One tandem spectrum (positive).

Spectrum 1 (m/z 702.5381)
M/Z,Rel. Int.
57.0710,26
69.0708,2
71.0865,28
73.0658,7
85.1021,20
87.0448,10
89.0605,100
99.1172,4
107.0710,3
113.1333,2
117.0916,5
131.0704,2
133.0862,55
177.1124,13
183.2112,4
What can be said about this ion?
Ion C35H76NO12+, likely [M+NH4]+ of C35H72O12; structure open. Class: Organooxygen compounds. tR 77.9 min.
Peaks:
- 57.0710 C4H9+
- 71.0865 C5H11+
- 73.0658 C4H9O+
- 85.1021 C6H13+
- 87.0448 C4H7O2+
- 89.0605 C4H9O2+
- 99.1172 C7H15+
- 117.0916 C6H13O2+
- 133.0862 C6H13O3+
- 177.1124 C8H17O4+
Candidates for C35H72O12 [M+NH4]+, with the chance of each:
- CCCCCCCCCCCCCOCCOCCOCCOCCOCCOCCOCCOCCOCCOCCOCCO (0.30)
- CC(C)CCCCCCCCCCOCCOCCOCCOCCOCCOCCOCCOCCOCCOCCOCCO (0.08)
- not listed (0.62)

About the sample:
Sample origin: Streptomyces coelicolor
Instrument: Diones UltiMate 3000
Preparation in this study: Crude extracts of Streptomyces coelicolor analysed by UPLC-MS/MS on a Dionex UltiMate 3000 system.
Study: Streptomyces data August 2019
